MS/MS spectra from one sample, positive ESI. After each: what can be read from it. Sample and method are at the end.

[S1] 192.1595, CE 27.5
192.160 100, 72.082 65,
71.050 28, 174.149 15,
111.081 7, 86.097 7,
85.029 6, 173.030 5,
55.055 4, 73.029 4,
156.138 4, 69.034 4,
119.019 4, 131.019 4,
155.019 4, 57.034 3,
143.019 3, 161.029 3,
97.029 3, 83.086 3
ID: Likely formula C9H21NO3 ([M+H]+, ion C9H22NO3+).
Assigned peaks: 55.055 = C4H7+ (C5H15NO3 lost); 57.034 = C3H5O+ (C6H17NO2 lost); 69.034 = C4H5O+ (C5H17NO2 lost); 71.050 = C4H7O+ (C5H15NO2 lost); 72.082 = C4H10N+ (C5H12O3 lost); 73.029 = C3H5O2+ (C6H17NO lost); 83.086 = C6H11+ (C3H11NO3 lost); 85.029 = C4H5O2+ (C5H17NO lost); 86.097 = C5H12N+ (C4H10O3 lost); 111.081 = C7H11O+ (C2H11NO2 lost); 156.138 = C9H18NO+ (2 H2O lost); 174.149 = C9H20NO2+ (H2O lost); 192.160 = C9H22NO3+ (precursor)

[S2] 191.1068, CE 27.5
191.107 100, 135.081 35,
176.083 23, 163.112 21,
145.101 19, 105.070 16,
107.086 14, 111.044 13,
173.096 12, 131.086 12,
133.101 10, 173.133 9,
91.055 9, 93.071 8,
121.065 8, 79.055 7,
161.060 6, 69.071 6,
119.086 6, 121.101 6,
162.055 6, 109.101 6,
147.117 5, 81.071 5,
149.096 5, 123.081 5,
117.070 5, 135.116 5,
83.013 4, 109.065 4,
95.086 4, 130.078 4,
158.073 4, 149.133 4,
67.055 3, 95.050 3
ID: The ion is C12H15O2+.
Assigned peaks: 67.055 = C5H7+ (C7H8O2 lost); 69.071 = C5H9+ (C7H6O2 lost); 79.055 = C6H7+ (C6H8O2 lost); 81.071 = C6H9+ (C6H6O2 lost); 83.013 = C4H3O2+ (C8H12 lost); 91.055 = C7H7+ (C5H8O2 lost); 93.071 = C7H9+ (C5H6O2 lost); 95.050 = C6H7O+ (C6H8O lost); 95.086 = C7H11+ (C5H4O2 lost); 105.070 = C8H9+ (C4H6O2 lost); 107.086 = C8H11+ (C4H4O2 lost); 109.065 = C7H9O+ (C5H6O lost); 109.101 = C8H13+ (C4H2O2 lost); 111.044 = C6H7O2+ (C6H8 lost); 117.070 = C9H9+ (C3H6O2 lost); 119.086 = C9H11+ (C3H4O2 lost); 121.065 = C8H9O+ (C4H6O lost); 121.101 = C9H13+ (C3H2O2 lost); 123.081 = C8H11O+ (C4H4O lost); 130.078 = C10H10+•; 131.086 = C10H11+ (C2H4O2 lost); 133.101 = C10H13+ (C2H2O2 lost); 135.081 = C9H11O+ (C3H4O lost); 135.116 = C10H15+ (C2O2 lost); 145.101 = C11H13+ (CH2O2 lost); 147.117 = C11H15+ (CO2 lost); 149.096 = C10H13O+ (C2H2O lost); 158.073 = C11H10O+•; 161.060 = C10H9O2+ (C2H6 lost); 163.112 = C11H15O+ (CO lost); 173.096 = C12H13O+ (H2O lost); 176.083 = C11H12O2+•; 191.107 = C12H15O2+ (precursor)

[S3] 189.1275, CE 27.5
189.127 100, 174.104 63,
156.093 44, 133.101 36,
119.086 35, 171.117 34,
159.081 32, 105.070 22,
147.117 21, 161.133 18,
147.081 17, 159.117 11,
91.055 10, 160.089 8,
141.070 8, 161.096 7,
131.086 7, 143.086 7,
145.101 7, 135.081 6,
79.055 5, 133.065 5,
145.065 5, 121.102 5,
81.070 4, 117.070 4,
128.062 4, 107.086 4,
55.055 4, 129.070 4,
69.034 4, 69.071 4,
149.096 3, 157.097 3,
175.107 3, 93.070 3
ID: The ion is C13H17O+.
Assigned peaks: 55.055 = C4H7+ (C9H10O lost); 69.034 = C4H5O+ (C9H12 lost); 69.071 = C5H9+ (C8H8O lost); 79.055 = C6H7+ (C7H10O lost); 81.070 = C6H9+ (C7H8O lost); 91.055 = C7H7+ (C6H10O lost); 93.070 = C7H9+ (C6H8O lost); 105.070 = C8H9+ (C5H8O lost); 107.086 = C8H11+ (C5H6O lost); 117.070 = C9H9+ (C4H8O lost); 119.086 = C9H11+ (C4H6O lost); 121.102 = C9H13+ (C4H4O lost); 129.070 = C10H9+ (C3H8O lost); 131.086 = C10H11+ (C3H6O lost); 133.065 = C9H9O+ (C4H8 lost); 133.101 = C10H13+ (C3H4O lost); 135.081 = C9H11O+ (C4H6 lost); 141.070 = C11H9+ (C2H8O lost); 143.086 = C11H11+ (C2H6O lost); 145.065 = C10H9O+ (C3H8 lost); 145.101 = C11H13+ (C2H4O lost); 147.081 = C10H11O+ (C3H6 lost); 147.117 = C11H15+ (C2H2O lost); 149.096 = C10H13O+ (C3H4 lost); 156.093 = C12H12+•; 159.081 = C11H11O+ (C2H6 lost); 159.117 = C12H15+ (CH2O lost); 160.089 = C11H12O+•; 161.096 = C11H13O+ (C2H4 lost); 161.133 = C12H17+ (CO lost); 171.117 = C13H15+ (H2O lost); 174.104 = C12H14O+•; 189.127 = C13H17O+ (precursor)

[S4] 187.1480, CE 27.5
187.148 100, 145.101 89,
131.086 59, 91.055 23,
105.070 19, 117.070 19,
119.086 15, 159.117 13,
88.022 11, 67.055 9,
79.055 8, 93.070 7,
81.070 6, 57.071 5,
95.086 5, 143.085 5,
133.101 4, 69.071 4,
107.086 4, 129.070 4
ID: The ion is C14H19+.
Assigned peaks: 57.071 = C4H9+ (C10H10 lost); 67.055 = C5H7+ (C9H12 lost); 69.071 = C5H9+ (C9H10 lost); 79.055 = C6H7+ (C8H12 lost); 81.070 = C6H9+ (C8H10 lost); 91.055 = C7H7+ (C7H12 lost); 93.070 = C7H9+ (C7H10 lost); 95.086 = C7H11+ (C7H8 lost); 105.070 = C8H9+ (C6H10 lost); 107.086 = C8H11+ (C6H8 lost); 117.070 = C9H9+ (C5H10 lost); 119.086 = C9H11+ (C5H8 lost); 129.070 = C10H9+ (C4H10 lost); 131.086 = C10H11+ (C4H8 lost); 133.101 = C10H13+ (C4H6 lost); 143.085 = C11H11+ (C3H8 lost); 145.101 = C11H13+ (C3H6 lost); 159.117 = C12H15+ (C2H4 lost); 187.148 = C14H19+ (precursor)

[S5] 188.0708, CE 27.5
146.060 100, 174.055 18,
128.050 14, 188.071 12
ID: The ion is C11H10NO2+.
Assigned peaks: 128.050 = C9H6N+ (C2H4O2 lost); 146.060 = C9H8NO+ (C2H2O lost); 174.055 = C10H8NO2+ (CH2 lost); 188.071 = C11H10NO2+ (precursor)

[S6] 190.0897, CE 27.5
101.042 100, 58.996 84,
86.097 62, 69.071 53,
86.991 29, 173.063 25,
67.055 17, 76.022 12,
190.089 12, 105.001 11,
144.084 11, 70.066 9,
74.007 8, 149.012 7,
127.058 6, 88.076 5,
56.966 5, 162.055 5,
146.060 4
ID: Likely formula C8H15NO2S ([M+H]+, ion C8H16NO2S+). Class: Carboxylic acids and derivatives.
Assigned peaks: 58.996 = C2H3S+ (C6H13NO2 lost); 67.055 = C5H7+ (C3H9NO2S lost); 69.071 = C5H9+ (C3H7NO2S lost); 70.066 = C4H8N+ (C4H8O2S lost); 74.007 = C2H4NS+ (C6H12O2 lost); 76.022 = C2H6NS+ (C6H10O2 lost); 86.097 = C5H12N+ (C3H4O2S lost); 86.991 = C3H3OS+ (C5H13NO lost); 88.076 = C4H10NO+ (C4H6OS lost); 101.042 = C5H9S+ (C3H7NO2 lost); 105.001 = C3H5O2S+ (C5H11N lost); 127.058 = C7H11S+ (CH5NO2 lost); 144.084 = C7H14NS+ (CH2O2 lost); 173.063 = C8H13O2S+ (NH3 lost); 190.089 = C8H16NO2S+ (precursor)
Structure candidates for C8H15NO2S [M+H]+, most likely first: 0.10 2-(2-methylpropyl)-1,3-thiazolidine-4-carboxylic acid, CC(C)CC1NC(C(=O)O)CS1; 0.10 2-butan-2-yl-1,3-thiazolidine-4-carboxylic acid, CCC(C)C1NC(C(=O)O)CS1; 0.07 2-butyl-1,3-thiazolidine-4-carboxylic acid, CCCCC1NC(C(=O)O)CS1; 0.04 2-(tert-butyl)-1,3-thiazolane-4-carboxylic acid, CC(C)(C)C1NC(C(=O)O)CS1; 0.03 2,2-diethyl-1,3-thiazolidine-4-carboxylic acid, CCC1(CC)NC(C(=O)O)CS1; 0.66 none of these

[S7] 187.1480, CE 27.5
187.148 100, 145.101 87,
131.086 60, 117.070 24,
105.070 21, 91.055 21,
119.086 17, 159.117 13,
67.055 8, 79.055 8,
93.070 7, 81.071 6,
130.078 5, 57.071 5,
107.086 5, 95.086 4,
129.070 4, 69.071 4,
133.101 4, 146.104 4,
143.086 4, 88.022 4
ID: The ion is C14H19+.
Assigned peaks: 57.071 = C4H9+ (C10H10 lost); 67.055 = C5H7+ (C9H12 lost); 69.071 = C5H9+ (C9H10 lost); 79.055 = C6H7+ (C8H12 lost); 81.071 = C6H9+ (C8H10 lost); 91.055 = C7H7+ (C7H12 lost); 93.070 = C7H9+ (C7H10 lost); 95.086 = C7H11+ (C7H8 lost); 105.070 = C8H9+ (C6H10 lost); 107.086 = C8H11+ (C6H8 lost); 117.070 = C9H9+ (C5H10 lost); 119.086 = C9H11+ (C5H8 lost); 129.070 = C10H9+ (C4H10 lost); 131.086 = C10H11+ (C4H8 lost); 133.101 = C10H13+ (C4H6 lost); 143.086 = C11H11+ (C3H8 lost); 145.101 = C11H13+ (C3H6 lost); 159.117 = C12H15+ (C2H4 lost); 187.148 = C14H19+ (precursor)

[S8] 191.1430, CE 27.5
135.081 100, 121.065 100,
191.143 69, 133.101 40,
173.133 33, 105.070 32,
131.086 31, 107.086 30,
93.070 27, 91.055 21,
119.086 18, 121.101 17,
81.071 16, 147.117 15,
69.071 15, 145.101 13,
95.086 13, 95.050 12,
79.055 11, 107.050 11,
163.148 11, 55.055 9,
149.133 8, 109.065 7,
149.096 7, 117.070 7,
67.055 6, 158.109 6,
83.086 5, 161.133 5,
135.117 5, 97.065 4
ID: The ion is C13H19O+.
Assigned peaks: 55.055 = C4H7+ (C9H12O lost); 67.055 = C5H7+ (C8H12O lost); 69.071 = C5H9+ (C8H10O lost); 79.055 = C6H7+ (C7H12O lost); 81.071 = C6H9+ (C7H10O lost); 83.086 = C6H11+ (C7H8O lost); 91.055 = C7H7+ (C6H12O lost); 93.070 = C7H9+ (C6H10O lost); 95.050 = C6H7O+ (C7H12 lost); 95.086 = C7H11+ (C6H8O lost); 97.065 = C6H9O+ (C7H10 lost); 105.070 = C8H9+ (C5H10O lost); 107.050 = C7H7O+ (C6H12 lost); 107.086 = C8H11+ (C5H8O lost); 109.065 = C7H9O+ (C6H10 lost); 117.070 = C9H9+ (C4H10O lost); 119.086 = C9H11+ (C4H8O lost); 121.065 = C8H9O+ (C5H10 lost); 121.101 = C9H13+ (C4H6O lost); 131.086 = C10H11+ (C3H8O lost); 133.101 = C10H13+ (C3H6O lost); 135.081 = C9H11O+ (C4H8 lost); 135.117 = C10H15+ (C3H4O lost); 145.101 = C11H13+ (C2H6O lost); 147.117 = C11H15+ (C2H4O lost); 149.096 = C10H13O+ (C3H6 lost); 149.133 = C11H17+ (C2H2O lost); 161.133 = C12H17+ (CH2O lost); 163.148 = C12H19+ (CO lost); 173.133 = C13H17+ (H2O lost); 191.143 = C13H19O+ (precursor)
Structure candidates, most likely first: 0.13 4-(2,6,6-trimethylcyclohex-2-en-1-ylidene)but-3-en-2-one, CC(=O)C=C=C1C(C)=CCCC1(C)C as [M+H]+; 0.06 hydroxy-beta-ionone, CC(=O)C=CC1=C(C)CC(O)CC1(C)C as [M+H-H2O]+; 0.81 none of these

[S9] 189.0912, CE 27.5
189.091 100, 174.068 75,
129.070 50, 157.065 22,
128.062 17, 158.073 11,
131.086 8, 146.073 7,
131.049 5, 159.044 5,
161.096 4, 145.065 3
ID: The ion is C12H13O2+.
Assigned peaks: 128.062 = C10H8+•; 129.070 = C10H9+ (C2H4O2 lost); 131.049 = C9H7O+ (C3H6O lost); 131.086 = C10H11+ (C2H2O2 lost); 145.065 = C10H9O+ (C2H4O lost); 157.065 = C11H9O+ (CH4O lost); 158.073 = C11H10O+•; 159.044 = C10H7O2+ (C2H6 lost); 161.096 = C11H13O+ (CO lost); 174.068 = C11H10O2+•; 189.091 = C12H13O2+ (precursor)

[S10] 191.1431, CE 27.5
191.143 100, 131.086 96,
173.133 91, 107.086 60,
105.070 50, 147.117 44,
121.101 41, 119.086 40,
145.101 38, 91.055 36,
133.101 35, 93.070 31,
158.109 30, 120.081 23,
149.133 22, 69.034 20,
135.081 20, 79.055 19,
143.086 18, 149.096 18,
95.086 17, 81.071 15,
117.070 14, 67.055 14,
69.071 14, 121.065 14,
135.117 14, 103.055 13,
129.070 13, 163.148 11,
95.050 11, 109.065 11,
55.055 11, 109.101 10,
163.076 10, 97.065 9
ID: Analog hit: Dihydrojasmonic Acid | CCCCCC1C(=O)CCC1CC(=O)O | [M+H-2H2O]+ | delta +14.0157 | +CH2. (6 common, 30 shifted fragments) Ion formula C13H19O+. Reads as one more CH2 (methylated form or homolog). Treat the relationship as a lead only. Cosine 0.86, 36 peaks.
Assigned peaks: 55.055 = C4H7+ (C9H12O lost); 67.055 = C5H7+ (C8H12O lost); 69.034 = C4H5O+ (C9H14 lost); 69.071 = C5H9+ (C8H10O lost); 79.055 = C6H7+ (C7H12O lost); 81.071 = C6H9+ (C7H10O lost); 91.055 = C7H7+ (C6H12O lost); 93.070 = C7H9+ (C6H10O lost); 95.050 = C6H7O+ (C7H12 lost); 95.086 = C7H11+ (C6H8O lost); 97.065 = C6H9O+ (C7H10 lost); 103.055 = C8H7+ (C5H12O lost); 105.070 = C8H9+ (C5H10O lost); 107.086 = C8H11+ (C5H8O lost); 109.065 = C7H9O+ (C6H10 lost); 109.101 = C8H13+ (C5H6O lost); 117.070 = C9H9+ (C4H10O lost); 119.086 = C9H11+ (C4H8O lost); 121.065 = C8H9O+ (C5H10 lost); 121.101 = C9H13+ (C4H6O lost); 129.070 = C10H9+ (C3H10O lost); 131.086 = C10H11+ (C3H8O lost); 133.101 = C10H13+ (C3H6O lost); 135.081 = C9H11O+ (C4H8 lost); 135.117 = C10H15+ (C3H4O lost); 143.086 = C11H11+ (C2H8O lost); 145.101 = C11H13+ (C2H6O lost); 147.117 = C11H15+ (C2H4O lost); 149.096 = C10H13O+ (C3H6 lost); 149.133 = C11H17+ (C2H2O lost); 158.109 = C12H14+•; 163.148 = C12H19+ (CO lost); 173.133 = C13H17+ (H2O lost); 191.143 = C13H19O+ (precursor)

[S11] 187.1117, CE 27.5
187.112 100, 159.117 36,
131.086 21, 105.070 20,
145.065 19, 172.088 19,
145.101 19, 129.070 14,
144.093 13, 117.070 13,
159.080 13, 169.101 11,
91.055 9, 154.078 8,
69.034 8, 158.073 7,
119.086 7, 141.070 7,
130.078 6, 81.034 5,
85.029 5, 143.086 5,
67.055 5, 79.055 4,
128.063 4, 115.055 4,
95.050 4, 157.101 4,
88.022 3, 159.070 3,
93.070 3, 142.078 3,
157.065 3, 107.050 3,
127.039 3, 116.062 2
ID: The ion is C13H15O+.
Assigned peaks: 67.055 = C5H7+ (C8H8O lost); 69.034 = C4H5O+ (C9H10 lost); 79.055 = C6H7+ (C7H8O lost); 81.034 = C5H5O+ (C8H10 lost); 91.055 = C7H7+ (C6H8O lost); 93.070 = C7H9+ (C6H6O lost); 95.050 = C6H7O+ (C7H8 lost); 105.070 = C8H9+ (C5H6O lost); 107.050 = C7H7O+ (C6H8 lost); 115.055 = C9H7+ (C4H8O lost); 117.070 = C9H9+ (C4H6O lost); 119.086 = C9H11+ (C4H4O lost); 128.063 = C10H8+•; 129.070 = C10H9+ (C3H6O lost); 130.078 = C10H10+•; 131.086 = C10H11+ (C3H4O lost); 141.070 = C11H9+ (C2H6O lost); 143.086 = C11H11+ (C2H4O lost); 144.093 = C11H12+•; 145.065 = C10H9O+ (C3H6 lost); 145.101 = C11H13+ (C2H2O lost); 154.078 = C12H10+•; 157.065 = C11H9O+ (C2H6 lost); 157.101 = C12H13+ (CH2O lost); 158.073 = C11H10O+•; 159.080 = C11H11O+ (C2H4 lost); 159.117 = C12H15+ (CO lost); 169.101 = C13H13+ (H2O lost); 172.088 = C12H12O+•; 187.112 = C13H15O+ (precursor)

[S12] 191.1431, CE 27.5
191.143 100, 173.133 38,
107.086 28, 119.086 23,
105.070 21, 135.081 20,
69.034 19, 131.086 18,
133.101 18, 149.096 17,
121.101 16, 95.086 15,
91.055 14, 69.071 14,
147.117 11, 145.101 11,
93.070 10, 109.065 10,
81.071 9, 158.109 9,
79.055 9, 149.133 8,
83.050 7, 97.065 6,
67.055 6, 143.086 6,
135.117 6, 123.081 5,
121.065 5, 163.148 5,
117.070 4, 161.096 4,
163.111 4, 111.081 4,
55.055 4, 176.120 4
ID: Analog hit: Dihydrojasmonic Acid | CCCCCC1C(=O)CCC1CC(=O)O | [M+H-2H2O]+ | delta +14.0157 | +CH2. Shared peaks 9, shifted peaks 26. Ion formula C13H19O+. Reads as one more CH2 (methylated form or homolog). The formula is firmer than the structure. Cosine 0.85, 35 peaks.
Assigned peaks: 55.055 = C4H7+ (C9H12O lost); 67.055 = C5H7+ (C8H12O lost); 69.034 = C4H5O+ (C9H14 lost); 69.071 = C5H9+ (C8H10O lost); 79.055 = C6H7+ (C7H12O lost); 81.071 = C6H9+ (C7H10O lost); 83.050 = C5H7O+ (C8H12 lost); 91.055 = C7H7+ (C6H12O lost); 93.070 = C7H9+ (C6H10O lost); 95.086 = C7H11+ (C6H8O lost); 97.065 = C6H9O+ (C7H10 lost); 105.070 = C8H9+ (C5H10O lost); 107.086 = C8H11+ (C5H8O lost); 109.065 = C7H9O+ (C6H10 lost); 111.081 = C7H11O+ (C6H8 lost); 117.070 = C9H9+ (C4H10O lost); 119.086 = C9H11+ (C4H8O lost); 121.065 = C8H9O+ (C5H10 lost); 121.101 = C9H13+ (C4H6O lost); 123.081 = C8H11O+ (C5H8 lost); 131.086 = C10H11+ (C3H8O lost); 133.101 = C10H13+ (C3H6O lost); 135.081 = C9H11O+ (C4H8 lost); 135.117 = C10H15+ (C3H4O lost); 143.086 = C11H11+ (C2H8O lost); 145.101 = C11H13+ (C2H6O lost); 147.117 = C11H15+ (C2H4O lost); 149.096 = C10H13O+ (C3H6 lost); 149.133 = C11H17+ (C2H2O lost); 158.109 = C12H14+•; 163.111 = C11H15O+ (C2H4 lost); 163.148 = C12H19+ (CO lost); 173.133 = C13H17+ (H2O lost); 191.143 = C13H19O+ (precursor)

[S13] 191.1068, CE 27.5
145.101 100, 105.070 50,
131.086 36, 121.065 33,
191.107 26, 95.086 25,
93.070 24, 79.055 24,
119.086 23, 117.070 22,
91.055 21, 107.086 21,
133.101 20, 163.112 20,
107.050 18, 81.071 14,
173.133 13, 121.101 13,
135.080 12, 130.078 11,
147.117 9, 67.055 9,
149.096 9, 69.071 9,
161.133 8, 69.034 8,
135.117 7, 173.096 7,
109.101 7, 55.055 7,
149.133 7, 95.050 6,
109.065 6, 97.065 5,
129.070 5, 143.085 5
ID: The ion is C12H15O2+.
Assigned peaks: 55.055 = C4H7+ (C8H8O2 lost); 67.055 = C5H7+ (C7H8O2 lost); 69.034 = C4H5O+ (C8H10O lost); 69.071 = C5H9+ (C7H6O2 lost); 79.055 = C6H7+ (C6H8O2 lost); 81.071 = C6H9+ (C6H6O2 lost); 91.055 = C7H7+ (C5H8O2 lost); 93.070 = C7H9+ (C5H6O2 lost); 95.050 = C6H7O+ (C6H8O lost); 95.086 = C7H11+ (C5H4O2 lost); 97.065 = C6H9O+ (C6H6O lost); 105.070 = C8H9+ (C4H6O2 lost); 107.050 = C7H7O+ (C5H8O lost); 107.086 = C8H11+ (C4H4O2 lost); 109.065 = C7H9O+ (C5H6O lost); 109.101 = C8H13+ (C4H2O2 lost); 117.070 = C9H9+ (C3H6O2 lost); 119.086 = C9H11+ (C3H4O2 lost); 121.065 = C8H9O+ (C4H6O lost); 121.101 = C9H13+ (C3H2O2 lost); 129.070 = C10H9+ (C2H6O2 lost); 130.078 = C10H10+•; 131.086 = C10H11+ (C2H4O2 lost); 133.101 = C10H13+ (C2H2O2 lost); 135.080 = C9H11O+ (C3H4O lost); 135.117 = C10H15+ (C2O2 lost); 143.085 = C11H11+ (CH4O2 lost); 145.101 = C11H13+ (CH2O2 lost); 147.117 = C11H15+ (CO2 lost); 149.096 = C10H13O+ (C2H2O lost); 163.112 = C11H15O+ (CO lost); 173.096 = C12H13O+ (H2O lost); 191.107 = C12H15O2+ (precursor)

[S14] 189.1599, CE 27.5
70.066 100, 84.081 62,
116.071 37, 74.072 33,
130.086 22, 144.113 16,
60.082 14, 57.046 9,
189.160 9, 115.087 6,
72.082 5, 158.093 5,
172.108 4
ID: The ion is C9H21N2O2+. Class: Carboxylic acids and derivatives.
Assigned peaks: 57.046 = C2H5N2+ (C7H16O2 lost); 60.082 = C3H10N+ (C6H11NO2 lost); 70.066 = C4H8N+ (C5H13NO2 lost); 72.082 = C4H10N+ (C5H11NO2 lost); 84.081 = C5H10N+ (C4H11NO2 lost); 115.087 = C5H11N2O+ (C4H10O lost); 116.071 = C5H10NO2+ (C4H11N lost); 130.086 = C6H12NO2+ (C3H9N lost); 189.160 = C9H21N2O2+ (precursor)

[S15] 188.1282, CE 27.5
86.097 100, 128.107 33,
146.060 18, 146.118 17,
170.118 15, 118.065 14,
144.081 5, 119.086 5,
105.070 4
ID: Likely formula C9H17NO3 ([M+H]+, ion C9H18NO3+). Class: Carboxylic acids and derivatives.
Assigned peaks: 86.097 = C5H12N+ (C4H6O3 lost); 105.070 = C8H9+ (CH9NO3 lost); 118.065 = C8H8N+ (CH10O3 lost); 128.107 = C7H14NO+ (C2H4O2 lost); 146.118 = C7H16NO2+ (C2H2O lost); 170.118 = C9H16NO2+ (H2O lost)

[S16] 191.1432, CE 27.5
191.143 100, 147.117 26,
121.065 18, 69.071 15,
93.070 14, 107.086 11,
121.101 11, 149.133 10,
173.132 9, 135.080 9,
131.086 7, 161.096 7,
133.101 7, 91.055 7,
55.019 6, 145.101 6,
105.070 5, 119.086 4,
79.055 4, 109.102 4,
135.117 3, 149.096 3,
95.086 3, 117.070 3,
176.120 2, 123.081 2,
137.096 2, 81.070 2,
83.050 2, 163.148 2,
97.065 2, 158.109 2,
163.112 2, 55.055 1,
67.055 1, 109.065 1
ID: The ion is C13H19O+.
Assigned peaks: 55.019 = C3H3O+ (C10H16 lost); 55.055 = C4H7+ (C9H12O lost); 67.055 = C5H7+ (C8H12O lost); 69.071 = C5H9+ (C8H10O lost); 79.055 = C6H7+ (C7H12O lost); 81.070 = C6H9+ (C7H10O lost); 83.050 = C5H7O+ (C8H12 lost); 91.055 = C7H7+ (C6H12O lost); 93.070 = C7H9+ (C6H10O lost); 95.086 = C7H11+ (C6H8O lost); 97.065 = C6H9O+ (C7H10 lost); 105.070 = C8H9+ (C5H10O lost); 107.086 = C8H11+ (C5H8O lost); 109.065 = C7H9O+ (C6H10 lost); 109.102 = C8H13+ (C5H6O lost); 117.070 = C9H9+ (C4H10O lost); 119.086 = C9H11+ (C4H8O lost); 121.065 = C8H9O+ (C5H10 lost); 121.101 = C9H13+ (C4H6O lost); 123.081 = C8H11O+ (C5H8 lost); 131.086 = C10H11+ (C3H8O lost); 133.101 = C10H13+ (C3H6O lost); 135.080 = C9H11O+ (C4H8 lost); 135.117 = C10H15+ (C3H4O lost); 137.096 = C9H13O+ (C4H6 lost); 145.101 = C11H13+ (C2H6O lost); 147.117 = C11H15+ (C2H4O lost); 149.096 = C10H13O+ (C3H6 lost); 149.133 = C11H17+ (C2H2O lost); 161.096 = C11H13O+ (C2H6 lost); 163.112 = C11H15O+ (C2H4 lost); 163.148 = C12H19+ (CO lost); 173.132 = C13H17+ (H2O lost); 191.143 = C13H19O+ (precursor)
Structure candidates, most likely first: 0.06 4-[(E)-but-2-enylidene]-3,5,5-trimethylcyclohex-2-en-1-one, CC=CC=C1C(C)=CC(=O)CC1(C)C as [M+H]+; 0.04 4-Oxo-.beta.-isodamascol, C=C(C)C(O)C1=C(C)C(=O)CCC1(C)C as [M+H-H2O]+; 0.03 CC12C=CC(=O)CC1C(C)(C)C(O)CC2 as [M+H-H2O]+; 0.87 none of these

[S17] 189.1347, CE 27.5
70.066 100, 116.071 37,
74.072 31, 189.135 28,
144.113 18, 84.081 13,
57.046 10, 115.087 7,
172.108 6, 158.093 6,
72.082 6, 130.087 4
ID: Likely formula C7H16N4O2 ([M+H]+, ion C7H17N4O2+). Class: Carboxylic acids and derivatives.
Assigned peaks: 57.046 = C2H5N2+ (C5H12N2O2 lost); 70.066 = C4H8N+ (C3H9N3O2 lost); 72.082 = C4H10N+ (C3H7N3O2 lost); 84.081 = C5H10N+ (C2H7N3O2 lost); 115.087 = C5H11N2O+ (C2H6N2O lost); 116.071 = C5H10NO2+ (C2H7N3 lost); 130.087 = C6H12NO2+ (CH5N3 lost); 144.113 = C6H14N3O+ (CH3NO lost); 158.093 = C6H12N3O2+ (CH5N lost); 172.108 = C7H14N3O2+ (NH3 lost); 189.135 = C7H17N4O2+ (precursor)
Structure candidates for C7H16N4O2 [M+H]+, most likely first: 0.11 N(5)-methyl-arginine, CN(CCCC(N)C(=O)O)C(=N)N; 0.89 none of these

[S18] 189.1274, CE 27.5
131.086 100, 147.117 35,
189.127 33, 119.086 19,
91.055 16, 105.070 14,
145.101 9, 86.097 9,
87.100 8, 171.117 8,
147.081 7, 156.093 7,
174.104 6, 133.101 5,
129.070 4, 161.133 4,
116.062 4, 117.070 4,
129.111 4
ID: The ion is C13H17O+.
Assigned peaks: 91.055 = C7H7+ (C6H10O lost); 105.070 = C8H9+ (C5H8O lost); 117.070 = C9H9+ (C4H8O lost); 119.086 = C9H11+ (C4H6O lost); 129.070 = C10H9+ (C3H8O lost); 131.086 = C10H11+ (C3H6O lost); 133.101 = C10H13+ (C3H4O lost); 145.101 = C11H13+ (C2H4O lost); 147.081 = C10H11O+ (C3H6 lost); 147.117 = C11H15+ (C2H2O lost); 161.133 = C12H17+ (CO lost); 171.117 = C13H15+ (H2O lost); 189.127 = C13H17O+ (precursor)
Structure candidates for C13H18O2 [M+H-H2O]+, most likely first: 0.07 CC(=O)C=C=C1C(C)=CC(O)CC1(C)C; 0.05 C=C1C=CCC(C)(C)C1(O)C=CC(C)=O; 0.88 none of these
